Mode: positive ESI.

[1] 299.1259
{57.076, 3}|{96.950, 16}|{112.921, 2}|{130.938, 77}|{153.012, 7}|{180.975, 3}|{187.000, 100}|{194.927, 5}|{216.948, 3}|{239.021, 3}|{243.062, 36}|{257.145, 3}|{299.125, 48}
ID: Likely formula C12H27O2PS2 ([M+H]+, ion C12H28O2PS2+). Estimated probability 0.93. RT = 0.2 min.
Chance of each structure for C12H27O2PS2 [M+H]+: 0.08 1-bis(butylsulfanyl)phosphoryloxybutane, CCCCOP(=O)(SCCCC)SCCCC | 0.08 CC(C)COP(=O)(SCC(C)C)SCC(C)C | 0.03 2-bis(butan-2-ylsulfanyl)phosphoryloxybutane, CCC(C)OP(=O)(SC(C)CC)SC(C)CC | 0.81 none of these
Peaks: 299.125 = precursor | 243.062 = C8H20O2PS2+ (loss of C4H8) | 187.000 = C4H12O2PS2+ | 153.012 = C4H10O2PS+ | 130.938 = H4O2PS2+ | 96.950 = H2O2PS+

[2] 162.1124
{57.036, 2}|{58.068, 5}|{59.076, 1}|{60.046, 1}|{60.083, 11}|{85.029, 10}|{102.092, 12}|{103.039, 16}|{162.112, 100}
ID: The ion is C7H16NO3+. Estimated probability 1.00. RT = 0.3 min.
Peaks: 162.112 = precursor | 103.039 = C4H7O3+ (loss of C3H9N) | 102.092 = C5H12NO+ (loss of C2H4O2) | 85.029 = C4H5O2+ (loss of C3H11NO)

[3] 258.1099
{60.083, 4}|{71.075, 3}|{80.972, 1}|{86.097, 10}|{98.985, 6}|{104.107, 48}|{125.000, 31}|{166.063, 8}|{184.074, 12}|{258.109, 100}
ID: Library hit: Glycero-3-phosphocholine; C8H20NO6P; [M+H]+; C(COP(=O)([O-])OCC(O)CO)[N+](C)(C)C. Belongs to Lipids and lipid-like molecules / Glycerophospholipids. RT = 0.3 min.
Peaks: 258.109 = precursor | 184.074 = C5H15NO4P+ phosphocholine head group | 166.063 = C5H13NO3P+ from *P(=O)([O-])OCC[N+](C)(C)C | 125.000 = C2H6O4P+ | 104.107 = C5H14NO+ choline | 98.985 = H4O4P+

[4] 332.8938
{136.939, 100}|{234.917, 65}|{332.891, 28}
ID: Unknown. RT = 0.4 min

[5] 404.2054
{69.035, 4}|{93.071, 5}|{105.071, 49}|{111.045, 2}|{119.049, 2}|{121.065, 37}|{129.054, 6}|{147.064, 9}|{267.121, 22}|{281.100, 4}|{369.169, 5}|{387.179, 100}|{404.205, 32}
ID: Likely formula C22H26O6 ([M+NH4]+, ion C22H30NO6+). Estimated probability 0.99. RT = 0.5 min.
Chance of each structure for C22H26O6 [M+NH4]+: 0.47 Cc1ccc(C2OC3COC(c4ccc(C)cc4)OC3C(C(O)CO)O2)cc1 | 0.06 Cc1cccc(C2OC3COC(c4cccc(C)c4)OC3C(C(O)CO)O2)c1 | 0.05 Cc1ccccc1C1OC2COC(c3ccccc3C)OC2C(C(O)CO)O1 | 0.04 Cc1ccc(C2OCC(C3OC(c4ccc(C)cc4)OC3C(O)CO)O2)cc1 | 0.38 none of these
Peaks: 404.205 = precursor | 387.179 = C22H27O6+ (loss of NH3) | 369.169 = C22H25O5+ (loss of H2O + NH3) | 281.100 = C14H17O6+ | 267.121 = C14H19O5+ | 147.064 = C6H11O4+ | 129.054 = C6H9O3+ | 121.065 = C8H9O+ | 105.071 = C8H9+ | 93.071 = C7H9+

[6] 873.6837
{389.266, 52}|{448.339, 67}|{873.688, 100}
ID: No annotation. RT = 1.6 min

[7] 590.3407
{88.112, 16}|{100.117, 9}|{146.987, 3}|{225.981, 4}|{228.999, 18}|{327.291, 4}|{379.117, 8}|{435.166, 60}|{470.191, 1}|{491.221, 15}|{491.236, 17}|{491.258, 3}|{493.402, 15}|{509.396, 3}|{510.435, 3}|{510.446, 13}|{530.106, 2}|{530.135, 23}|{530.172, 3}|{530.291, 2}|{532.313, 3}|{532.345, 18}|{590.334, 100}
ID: No annotation. RT = 1.8 min

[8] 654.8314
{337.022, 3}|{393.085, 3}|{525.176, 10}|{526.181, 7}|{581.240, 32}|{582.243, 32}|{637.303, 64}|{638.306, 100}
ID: No annotation. RT = 2.7 min

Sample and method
Species: Homo sapiens
Run details: material: plasma
Dataset: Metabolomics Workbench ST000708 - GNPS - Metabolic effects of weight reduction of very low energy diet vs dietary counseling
